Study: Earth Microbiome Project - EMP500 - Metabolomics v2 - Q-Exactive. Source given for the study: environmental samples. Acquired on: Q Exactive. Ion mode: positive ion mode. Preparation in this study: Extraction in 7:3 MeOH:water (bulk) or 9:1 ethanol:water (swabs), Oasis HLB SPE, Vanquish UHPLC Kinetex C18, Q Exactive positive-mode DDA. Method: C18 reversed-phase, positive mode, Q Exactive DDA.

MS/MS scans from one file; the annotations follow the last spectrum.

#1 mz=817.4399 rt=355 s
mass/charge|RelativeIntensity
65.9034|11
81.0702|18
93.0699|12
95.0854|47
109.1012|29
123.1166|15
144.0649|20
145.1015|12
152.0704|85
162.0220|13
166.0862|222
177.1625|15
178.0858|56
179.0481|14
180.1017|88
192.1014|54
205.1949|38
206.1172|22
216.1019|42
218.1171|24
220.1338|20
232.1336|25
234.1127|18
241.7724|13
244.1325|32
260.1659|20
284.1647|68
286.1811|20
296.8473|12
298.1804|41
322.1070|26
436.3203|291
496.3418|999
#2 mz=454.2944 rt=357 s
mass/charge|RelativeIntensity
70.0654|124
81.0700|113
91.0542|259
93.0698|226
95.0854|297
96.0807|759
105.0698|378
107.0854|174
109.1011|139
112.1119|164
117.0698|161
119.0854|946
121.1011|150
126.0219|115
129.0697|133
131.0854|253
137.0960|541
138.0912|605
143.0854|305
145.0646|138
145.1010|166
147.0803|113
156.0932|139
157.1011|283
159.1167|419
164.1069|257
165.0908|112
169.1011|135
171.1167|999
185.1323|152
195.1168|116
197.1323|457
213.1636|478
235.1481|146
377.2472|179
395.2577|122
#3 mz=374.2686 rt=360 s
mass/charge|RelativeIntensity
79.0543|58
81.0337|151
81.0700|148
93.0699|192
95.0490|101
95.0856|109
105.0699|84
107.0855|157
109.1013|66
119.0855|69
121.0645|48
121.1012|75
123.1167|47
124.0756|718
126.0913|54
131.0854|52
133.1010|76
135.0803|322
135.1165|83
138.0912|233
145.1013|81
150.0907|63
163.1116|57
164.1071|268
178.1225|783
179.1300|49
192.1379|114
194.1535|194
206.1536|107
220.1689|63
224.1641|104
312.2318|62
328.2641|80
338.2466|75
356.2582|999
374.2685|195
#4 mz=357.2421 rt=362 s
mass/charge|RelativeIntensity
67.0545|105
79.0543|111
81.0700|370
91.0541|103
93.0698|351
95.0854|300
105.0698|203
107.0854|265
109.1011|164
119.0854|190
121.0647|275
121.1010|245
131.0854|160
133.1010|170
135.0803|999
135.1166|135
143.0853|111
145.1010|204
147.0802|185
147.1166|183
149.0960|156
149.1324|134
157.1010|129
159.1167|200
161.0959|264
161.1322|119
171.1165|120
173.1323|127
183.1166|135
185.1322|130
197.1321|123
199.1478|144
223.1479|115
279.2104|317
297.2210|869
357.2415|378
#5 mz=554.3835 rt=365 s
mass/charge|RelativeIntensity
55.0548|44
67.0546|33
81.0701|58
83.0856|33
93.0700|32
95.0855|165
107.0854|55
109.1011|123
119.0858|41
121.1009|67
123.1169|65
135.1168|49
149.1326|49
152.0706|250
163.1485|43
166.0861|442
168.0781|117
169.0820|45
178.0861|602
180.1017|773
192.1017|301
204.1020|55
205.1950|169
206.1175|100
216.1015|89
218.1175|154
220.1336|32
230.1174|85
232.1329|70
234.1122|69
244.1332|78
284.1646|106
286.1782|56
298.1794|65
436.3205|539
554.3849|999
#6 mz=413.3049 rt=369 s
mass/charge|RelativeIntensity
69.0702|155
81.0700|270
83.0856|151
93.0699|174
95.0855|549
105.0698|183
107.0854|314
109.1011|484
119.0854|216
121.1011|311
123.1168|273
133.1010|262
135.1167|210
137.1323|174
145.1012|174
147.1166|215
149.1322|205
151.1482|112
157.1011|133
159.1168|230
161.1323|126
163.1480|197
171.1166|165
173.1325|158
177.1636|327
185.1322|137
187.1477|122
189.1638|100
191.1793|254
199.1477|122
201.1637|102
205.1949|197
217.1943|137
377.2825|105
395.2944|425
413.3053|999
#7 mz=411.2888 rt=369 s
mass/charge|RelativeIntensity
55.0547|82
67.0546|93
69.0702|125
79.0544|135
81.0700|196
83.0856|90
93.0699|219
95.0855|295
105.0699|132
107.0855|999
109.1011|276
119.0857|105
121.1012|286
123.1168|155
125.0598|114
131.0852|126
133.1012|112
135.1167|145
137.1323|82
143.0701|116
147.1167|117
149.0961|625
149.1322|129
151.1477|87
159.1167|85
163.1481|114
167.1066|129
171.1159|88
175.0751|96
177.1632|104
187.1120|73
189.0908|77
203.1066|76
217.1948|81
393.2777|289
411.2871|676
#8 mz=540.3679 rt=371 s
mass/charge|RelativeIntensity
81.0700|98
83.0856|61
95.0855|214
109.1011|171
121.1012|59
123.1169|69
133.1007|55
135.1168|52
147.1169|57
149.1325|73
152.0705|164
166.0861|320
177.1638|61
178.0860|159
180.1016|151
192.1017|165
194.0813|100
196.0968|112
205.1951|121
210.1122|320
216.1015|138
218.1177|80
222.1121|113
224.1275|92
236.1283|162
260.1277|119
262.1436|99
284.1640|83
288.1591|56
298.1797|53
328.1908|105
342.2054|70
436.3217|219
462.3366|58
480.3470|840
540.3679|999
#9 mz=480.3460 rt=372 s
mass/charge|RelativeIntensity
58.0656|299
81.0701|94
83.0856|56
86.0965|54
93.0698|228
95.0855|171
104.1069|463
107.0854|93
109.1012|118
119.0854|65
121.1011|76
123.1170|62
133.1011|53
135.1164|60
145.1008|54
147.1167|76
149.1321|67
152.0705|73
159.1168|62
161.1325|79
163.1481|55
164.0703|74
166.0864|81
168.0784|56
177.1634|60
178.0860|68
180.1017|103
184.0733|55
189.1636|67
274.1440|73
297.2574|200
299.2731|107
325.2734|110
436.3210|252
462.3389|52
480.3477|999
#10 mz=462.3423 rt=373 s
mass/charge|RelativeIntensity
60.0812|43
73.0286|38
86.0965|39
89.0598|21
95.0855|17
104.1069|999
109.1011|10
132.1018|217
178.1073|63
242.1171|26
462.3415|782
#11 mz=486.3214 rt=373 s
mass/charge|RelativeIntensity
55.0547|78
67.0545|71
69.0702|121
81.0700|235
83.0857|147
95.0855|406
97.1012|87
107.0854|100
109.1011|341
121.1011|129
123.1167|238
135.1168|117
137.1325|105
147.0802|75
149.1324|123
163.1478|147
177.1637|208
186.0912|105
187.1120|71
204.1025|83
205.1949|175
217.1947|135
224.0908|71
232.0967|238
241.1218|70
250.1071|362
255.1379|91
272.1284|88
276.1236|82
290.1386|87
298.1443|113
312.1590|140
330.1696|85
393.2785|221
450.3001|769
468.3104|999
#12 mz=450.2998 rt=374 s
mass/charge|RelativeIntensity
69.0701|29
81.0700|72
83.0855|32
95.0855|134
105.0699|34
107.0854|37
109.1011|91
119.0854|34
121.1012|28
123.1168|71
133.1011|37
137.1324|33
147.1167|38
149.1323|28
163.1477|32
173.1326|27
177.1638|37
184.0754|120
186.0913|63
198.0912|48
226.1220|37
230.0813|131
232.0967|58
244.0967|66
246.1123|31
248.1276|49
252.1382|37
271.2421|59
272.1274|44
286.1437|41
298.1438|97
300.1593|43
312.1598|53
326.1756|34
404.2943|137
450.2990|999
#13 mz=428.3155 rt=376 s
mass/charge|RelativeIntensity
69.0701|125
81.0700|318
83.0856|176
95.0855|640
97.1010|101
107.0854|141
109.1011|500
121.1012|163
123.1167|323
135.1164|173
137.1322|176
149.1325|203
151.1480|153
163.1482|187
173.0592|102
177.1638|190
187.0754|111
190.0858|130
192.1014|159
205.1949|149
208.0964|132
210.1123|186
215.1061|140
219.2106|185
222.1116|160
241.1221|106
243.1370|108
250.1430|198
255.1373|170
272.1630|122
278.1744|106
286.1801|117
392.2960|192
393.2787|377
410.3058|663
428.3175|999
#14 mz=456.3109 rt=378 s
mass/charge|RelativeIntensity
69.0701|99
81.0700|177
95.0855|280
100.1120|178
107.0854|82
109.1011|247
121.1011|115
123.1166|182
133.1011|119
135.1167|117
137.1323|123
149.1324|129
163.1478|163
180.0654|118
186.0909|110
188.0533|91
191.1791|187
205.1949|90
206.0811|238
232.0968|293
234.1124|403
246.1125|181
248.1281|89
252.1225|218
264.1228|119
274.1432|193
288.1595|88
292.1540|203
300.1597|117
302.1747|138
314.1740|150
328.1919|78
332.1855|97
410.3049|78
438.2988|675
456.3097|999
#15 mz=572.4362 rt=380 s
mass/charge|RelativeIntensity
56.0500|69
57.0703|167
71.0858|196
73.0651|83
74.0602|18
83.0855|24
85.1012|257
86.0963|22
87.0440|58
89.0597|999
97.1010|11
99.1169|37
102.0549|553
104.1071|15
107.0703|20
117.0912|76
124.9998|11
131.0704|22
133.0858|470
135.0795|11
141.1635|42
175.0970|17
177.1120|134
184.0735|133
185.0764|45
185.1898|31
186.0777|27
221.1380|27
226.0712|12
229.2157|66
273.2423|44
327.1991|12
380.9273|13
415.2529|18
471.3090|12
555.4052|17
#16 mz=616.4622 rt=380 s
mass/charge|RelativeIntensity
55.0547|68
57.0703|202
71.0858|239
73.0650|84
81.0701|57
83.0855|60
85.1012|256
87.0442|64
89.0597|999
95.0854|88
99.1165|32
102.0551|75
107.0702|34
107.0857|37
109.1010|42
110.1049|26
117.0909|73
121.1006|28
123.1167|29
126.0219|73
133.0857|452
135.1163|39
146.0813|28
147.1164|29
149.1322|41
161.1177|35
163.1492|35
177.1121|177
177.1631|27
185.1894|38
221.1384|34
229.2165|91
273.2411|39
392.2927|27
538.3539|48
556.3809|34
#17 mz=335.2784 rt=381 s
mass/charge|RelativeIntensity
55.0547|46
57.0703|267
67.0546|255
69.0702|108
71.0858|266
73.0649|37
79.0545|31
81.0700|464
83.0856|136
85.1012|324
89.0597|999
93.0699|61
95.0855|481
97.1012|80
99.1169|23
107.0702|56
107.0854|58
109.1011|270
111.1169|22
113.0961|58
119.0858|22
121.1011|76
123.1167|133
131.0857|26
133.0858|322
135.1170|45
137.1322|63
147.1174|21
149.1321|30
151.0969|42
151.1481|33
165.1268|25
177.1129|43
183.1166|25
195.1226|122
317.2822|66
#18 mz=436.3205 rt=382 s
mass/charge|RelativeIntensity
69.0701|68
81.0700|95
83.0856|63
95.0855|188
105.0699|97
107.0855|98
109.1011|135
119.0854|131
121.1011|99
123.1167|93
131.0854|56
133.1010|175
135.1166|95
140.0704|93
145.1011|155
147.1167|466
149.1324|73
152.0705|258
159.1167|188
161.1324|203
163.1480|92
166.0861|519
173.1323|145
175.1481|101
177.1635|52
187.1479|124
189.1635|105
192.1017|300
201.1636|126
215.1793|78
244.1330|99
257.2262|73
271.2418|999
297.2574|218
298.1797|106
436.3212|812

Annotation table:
1 (817.4399): Not annotated.
2 (454.2944): Ion formula C28H40NO4+; adduct and structure open.
Peaks: 70.0654 C4H8N+; 81.0700 C6H9+; 91.0542 C7H7+; 93.0698 C7H9+; 95.0854 C7H11+; 96.0807 C6H10N+; 105.0698 C8H9+; 107.0854 C8H11+; 109.1011 C8H13+; 112.1119 C7H14N+; 117.0698 C9H9+; 119.0854 C9H11+; 129.0697 C10H9+; 131.0854 C10H11+; 137.0960 C9H13O+; 138.0912 C8H12NO+; 143.0854 C11H11+; 145.0646 C10H9O+; 145.1010 C11H13+; 147.0803 C10H11O+; 156.0932 C12H12+•; 157.1011 C12H13+; 159.1167 C12H15+; 164.1069 C10H14NO+; 165.0908 C10H13O2+; 169.1011 C13H13+; 171.1167 C13H15+; 185.1323 C14H17+; 195.1168 C15H15+; 197.1323 C15H17+; 213.1636 C16H21+; 235.1481 C18H19+; 377.2472 C26H33O2+; 395.2577 C26H35O3+
3 (374.2686): Ion formula C23H36NO3+; adduct and structure open. Likely class: Prenol lipids.
Peaks: 79.0543 C6H7+; 81.0337 C5H5O+; 81.0700 C6H9+; 93.0699 C7H9+; 95.0490 C6H7O+; 95.0856 C7H11+; 105.0699 C8H9+; 107.0855 C8H11+; 109.1013 C8H13+; 119.0855 C9H11+; 121.0645 C8H9O+; 124.0756 C7H10NO+; 126.0913 C7H12NO+; 131.0854 C10H11+; 135.0803 C9H11O+; 138.0912 C8H12NO+; 145.1013 C11H13+; 150.0907 C9H12NO+; 163.1116 C11H15O+; 164.1071 C10H14NO+; 178.1225 C11H16NO+; 192.1379 C12H18NO+; 194.1535 C12H20NO+; 206.1536 C13H20NO+; 220.1689 C14H22NO+; 224.1641 C13H22NO2+; 312.2318 C21H30NO+; 328.2641 C22H34NO+; 338.2466 C23H32NO+; 356.2582 C23H34NO2+; 374.2685 C23H36NO3+ precursor
4 (357.2421): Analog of Pregnenolone acetate (CC(=O)OC1CCC2(C)C(=CCC3C2CCC2(C)C(C(C)=O)CCC32)C1); mass difference -2.0157, -H2. Ion C23H33O3+, neutral C23H32O3. The scaffold is a hypothesis.
Peaks: 67.0545 C5H7+; 79.0543 C6H7+; 81.0700 C6H9+; 91.0541 C7H7+; 93.0698 C7H9+; 95.0854 C7H11+; 105.0698 C8H9+; 107.0854 C8H11+; 109.1011 C8H13+; 119.0854 C9H11+; 131.0854 C10H11+; 143.0853 C11H11+; 145.1010 C11H13+; 147.1166 C11H15+; 149.1324 C11H17+; 157.1010 C12H13+; 159.1167 C12H15+; 161.1322 C12H17+; 171.1165 C13H15+; 173.1323 C13H17+; 183.1166 C14H15+; 185.1322 C14H17+; 197.1321 C15H17+; 199.1478 C15H19+; 223.1479 C17H19+; 279.2104 C21H27+; 297.2210 C21H29O+; 357.2415 C23H33O3+ precursor
5 (554.3835): Ion formula C34H52NO5+; adduct and structure open.
Peaks: 55.0548 C4H7+; 67.0546 C5H7+; 81.0701 C6H9+; 83.0856 C6H11+; 93.0700 C7H9+; 95.0855 C7H11+; 107.0854 C8H11+; 109.1011 C8H13+; 119.0858 C9H11+; 149.1326 C11H17+; 152.0706 C8H10NO2+; 163.1485 C12H19+; 166.0861 C9H12NO2+; 168.0781 C9H12O3+•; 178.0861 C10H12NO2+; 180.1017 C10H14NO2+; 192.1017 C11H14NO2+; 204.1020 C12H14NO2+; 205.1950 C15H25+; 206.1175 C12H16NO2+; 216.1015 C13H14NO2+; 218.1175 C13H16NO2+; 220.1336 C13H18NO2+; 230.1174 C14H16NO2+; 232.1329 C14H18NO2+; 234.1122 C13H16NO3+; 244.1332 C15H18NO2+; 284.1646 C18H22NO2+; 298.1794 C19H24NO2+; 436.3205 C29H42NO2+; 554.3849 C34H52NO5+ precursor
6 (413.3049): Level 3: related to the [M+H-H2O]+ ion of alphitolic acid, C=C(C)C1CCC2(C(=O)O)CCC3(C)C(CCC4C5(C)CC(O)C(O)C(C)(C)C5CCC43C)C12, with -C3H6 (-42.0470 Da). That gives C27H41O3+. Treat the relationship as a lead only.
Peaks: 81.0700 C6H9+; 93.0699 C7H9+; 95.0855 C7H11+; 105.0698 C8H9+; 107.0854 C8H11+; 109.1011 C8H13+; 119.0854 C9H11+; 137.1323 C10H17+; 145.1012 C11H13+; 147.1166 C11H15+; 149.1322 C11H17+; 151.1482 C11H19+; 157.1011 C12H13+; 159.1168 C12H15+; 161.1323 C12H17+; 163.1480 C12H19+; 171.1166 C13H15+; 173.1325 C13H17+; 177.1636 C13H21+; 185.1322 C14H17+; 187.1477 C14H19+; 189.1638 C14H21+; 199.1477 C15H19+; 201.1637 C15H21+; 395.2944 C27H39O2+; 413.3053 C27H41O3+ precursor
7 (411.2888): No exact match. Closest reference: FA 20:3 ([M+H]+ 307.2632), shifted by +104.0262 (+C7H4O). Ion C27H39O3+, neutral C27H38O3. Treat the relationship as a lead only.
Peaks: 55.0547 C4H7+; 67.0546 C5H7+; 69.0702 C5H9+; 79.0544 C6H7+; 81.0700 C6H9+; 83.0856 C6H11+; 93.0699 C7H9+; 95.0855 C7H11+; 105.0699 C8H9+; 107.0855 C8H11+; 109.1011 C8H13+; 119.0857 C9H11+; 131.0852 C10H11+; 137.1323 C10H17+; 147.1167 C11H15+; 149.0961 C10H13O+; 149.1322 C11H17+; 151.1477 C11H19+; 159.1167 C12H15+; 167.1066 C10H15O2+; 187.1120 C13H15O+; 189.0908 C12H13O2+; 393.2777 C27H37O2+; 411.2871 C27H39O3+ precursor
8 (540.3679): Ion formula C33H50NO5+; adduct and structure open.
Peaks: 81.0700 C6H9+; 83.0856 C6H11+; 95.0855 C7H11+; 109.1011 C8H13+; 147.1169 C11H15+; 149.1325 C11H17+; 152.0705 C8H10NO2+; 166.0861 C9H12NO2+; 177.1638 C13H21+; 178.0860 C10H12NO2+; 180.1016 C10H14NO2+; 192.1017 C11H14NO2+; 194.0813 C10H12NO3+; 196.0968 C10H14NO3+; 205.1951 C15H25+; 210.1122 C11H16NO3+; 216.1015 C13H14NO2+; 218.1177 C13H16NO2+; 222.1121 C12H16NO3+; 224.1275 C12H18NO3+; 236.1283 C13H18NO3+; 260.1277 C15H18NO3+; 262.1436 C15H20NO3+; 284.1640 C18H22NO2+; 288.1591 C17H22NO3+; 298.1797 C19H24NO2+; 328.1908 C20H26NO3+; 342.2054 C21H28NO3+; 436.3217 C29H42NO2+; 462.3366 C31H44NO2+; 480.3470 C31H46NO3+; 540.3679 C33H50NO5+ precursor
9 (480.3460): Precursor ion composition C31H46NO3+; no structure assigned. May be an in-source fragment of 8.
Peaks: 58.0656 C3H8N+; 81.0701 C6H9+; 83.0856 C6H11+; 86.0965 C5H12N+; 93.0698 C7H9+; 95.0855 C7H11+; 104.1069 C5H14NO+; 107.0854 C8H11+; 109.1012 C8H13+; 119.0854 C9H11+; 145.1008 C11H13+; 147.1167 C11H15+; 149.1321 C11H17+; 152.0705 C8H10NO2+; 159.1168 C12H15+; 161.1325 C12H17+; 163.1481 C12H19+; 164.0703 C9H10NO2+; 166.0864 C9H12NO2+; 168.0784 C9H12O3+•; 177.1634 C13H21+; 178.0860 C10H12NO2+; 180.1017 C10H14NO2+; 189.1636 C14H21+; 274.1440 C16H20NO3+; 297.2574 C22H33+; 299.2731 C22H35+; 325.2734 C20H37O3+; 436.3210 C29H42NO2+; 480.3477 C31H46NO3+ precursor
10 (462.3423): Ion formula C24H48NO7+; adduct and structure open.
Peaks: 60.0812 C3H10N+; 104.1069 C5H14NO+; 132.1018 C6H14NO2+; 178.1073 C7H16NO4+; 462.3415 C24H48NO7+ precursor
11 (486.3214): Ion formula C29H44NO5+; adduct and structure open.
Peaks: 55.0547 C4H7+; 67.0545 C5H7+; 69.0702 C5H9+; 81.0700 C6H9+; 83.0857 C6H11+; 95.0855 C7H11+; 97.1012 C7H13+; 107.0854 C8H11+; 109.1011 C8H13+; 137.1325 C10H17+; 147.0802 C10H11O+; 149.1324 C11H17+; 163.1478 C12H19+; 177.1637 C13H21+; 186.0912 C12H12NO+; 187.1120 C13H15O+; 204.1025 C12H14NO2+; 205.1949 C15H25+; 217.1947 C16H25+; 224.0908 C11H14NO4+; 232.0967 C13H14NO3+; 241.1218 C16H17O2+; 250.1071 C13H16NO4+; 255.1379 C17H19O2+; 272.1284 C16H18NO3+; 276.1236 C15H18NO4+; 290.1386 C16H20NO4+; 298.1443 C18H20NO3+; 312.1590 C19H22NO3+; 330.1696 C19H24NO4+; 393.2785 C27H37O2+; 450.3001 C29H40NO3+; 468.3104 C29H42NO4+
12 (450.2998): Level 4: C29H40NO3+. Possibly an in-source product of 11.
Peaks: 69.0701 C5H9+; 81.0700 C6H9+; 83.0855 C6H11+; 95.0855 C7H11+; 105.0699 C8H9+; 107.0854 C8H11+; 109.1011 C8H13+; 119.0854 C9H11+; 137.1324 C10H17+; 147.1167 C11H15+; 149.1323 C11H17+; 163.1477 C12H19+; 173.1326 C13H17+; 177.1638 C13H21+; 184.0754 C12H10NO+; 186.0913 C12H12NO+; 198.0912 C13H12NO+; 226.1220 C15H16NO+; 230.0813 C13H12NO3+; 232.0967 C13H14NO3+; 244.0967 C14H14NO3+; 246.1123 C14H16NO3+; 248.1276 C14H18NO3+; 252.1382 C17H18NO+; 271.2421 C20H31+; 272.1274 C16H18NO3+; 286.1437 C17H20NO3+; 298.1438 C18H20NO3+; 300.1593 C18H22NO3+; 312.1598 C19H22NO3+; 326.1756 C20H24NO3+; 404.2943 C28H38NO+; 450.2990 C29H40NO3+ precursor
13 (428.3155): Ion formula C27H42NO3+; adduct and structure open.
Peaks: 69.0701 C5H9+; 81.0700 C6H9+; 83.0856 C6H11+; 95.0855 C7H11+; 97.1010 C7H13+; 107.0854 C8H11+; 109.1011 C8H13+; 137.1322 C10H17+; 149.1325 C11H17+; 151.1480 C11H19+; 163.1482 C12H19+; 173.0592 C11H9O2+; 177.1638 C13H21+; 187.0754 C12H11O2+; 190.0858 C11H12NO2+; 192.1014 C11H14NO2+; 205.1949 C15H25+; 208.0964 C11H14NO3+; 210.1123 C11H16NO3+; 215.1061 C14H15O2+; 219.2106 C16H27+; 222.1116 C12H16NO3+; 241.1221 C16H17O2+; 243.1370 C16H19O2+; 250.1430 C14H20NO3+; 255.1373 C17H19O2+; 278.1744 C16H24NO3+; 286.1801 C18H24NO2+; 392.2960 C27H38NO+; 393.2787 C27H37O2+; 410.3058 C27H40NO2+; 428.3175 C27H42NO3+ precursor
14 (456.3109): Ion formula C28H42NO4+; adduct and structure open.
Peaks: 69.0701 C5H9+; 81.0700 C6H9+; 95.0855 C7H11+; 100.1120 C6H14N+; 107.0854 C8H11+; 109.1011 C8H13+; 137.1323 C10H17+; 149.1324 C11H17+; 163.1478 C12H19+; 180.0654 C9H10NO3+; 186.0909 C12H12NO+; 191.1791 C14H23+; 205.1949 C15H25+; 206.0811 C11H12NO3+; 232.0968 C13H14NO3+; 234.1124 C13H16NO3+; 246.1125 C14H16NO3+; 248.1281 C14H18NO3+; 252.1225 C13H18NO4+; 264.1228 C14H18NO4+; 274.1432 C16H20NO3+; 288.1595 C17H22NO3+; 292.1540 C16H22NO4+; 300.1597 C18H22NO3+; 302.1747 C18H24NO3+; 314.1740 C19H24NO3+; 332.1855 C19H26NO4+; 410.3049 C27H40NO2+; 438.2988 C28H40NO3+; 456.3097 C28H42NO4+ precursor
15 (572.4362): Ion formula C28H62NO10+; adduct and structure open. Likely class: Organooxygen compounds.
Peaks: 57.0703 C4H9+; 71.0858 C5H11+; 73.0651 C4H9O+; 85.1012 C6H13+; 87.0440 C4H7O2+; 89.0597 C4H9O2+; 117.0912 C6H13O2+; 141.1635 C10H21+; 177.1120 C8H17O4+; 184.0735 C9H12O4+•; 229.2157 C14H29O2+; 273.2423 C16H33O3+
16 (616.4622): Ion formula C30H66NO11+; adduct and structure open. Likely class: Organooxygen compounds.
Peaks: 55.0547 C4H7+; 57.0703 C4H9+; 71.0858 C5H11+; 73.0650 C4H9O+; 81.0701 C6H9+; 83.0855 C6H11+; 85.1012 C6H13+; 87.0442 C4H7O2+; 89.0597 C4H9O2+; 95.0854 C7H11+; 109.1010 C8H13+; 117.0909 C6H13O2+; 149.1322 C11H17+; 177.1121 C8H17O4+; 229.2165 C14H29O2+
17 (335.2784): Likely formula C18H38O5 ([M+H]+, ion C18H39O5+). Likely class: Organooxygen compounds.
Candidates for C18H38O5 [M+H]+, with the chance of each: 2-[2-[2-(2-decoxyethoxy)ethoxy]ethoxy]ethanol, CCCCCCCCCCOCCOCCOCCOCCO (0.41); other (0.59)
Peaks: 55.0547 C4H7+; 57.0703 C4H9+; 67.0546 C5H7+; 69.0702 C5H9+; 71.0858 C5H11+; 81.0700 C6H9+; 83.0856 C6H11+; 85.1012 C6H13+; 93.0699 C7H9+; 95.0855 C7H11+; 97.1012 C7H13+; 107.0702 C4H11O3+; 107.0854 C8H11+; 109.1011 C8H13+; 113.0961 C7H13O+; 137.1322 C10H17+; 151.0969 C6H15O4+; 195.1226 C8H19O5+
18 (436.3205): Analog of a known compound (CC(C=CC1=C(C)CCCC1(C)C)=CC=CC(C)=CCNC(Cc1ccccc1)C(=O)O); mass difference +2.0157, +H2. That gives C29H41NO2 ([M+H]+). The link is tentative.
Peaks: 69.0701 C5H9+; 81.0700 C6H9+; 83.0856 C6H11+; 95.0855 C7H11+; 105.0699 C8H9+; 107.0855 C8H11+; 109.1011 C8H13+; 119.0854 C9H11+; 131.0854 C10H11+; 145.1011 C11H13+; 147.1167 C11H15+; 149.1324 C11H17+; 159.1167 C12H15+; 161.1324 C12H17+; 163.1480 C12H19+; 166.0861 C9H12NO2+; 173.1323 C13H17+; 175.1481 C13H19+; 177.1635 C13H21+; 187.1479 C14H19+; 189.1635 C14H21+; 201.1636 C15H21+; 215.1793 C16H23+; 271.2418 C20H31+; 436.3212 C29H42NO2+ precursor
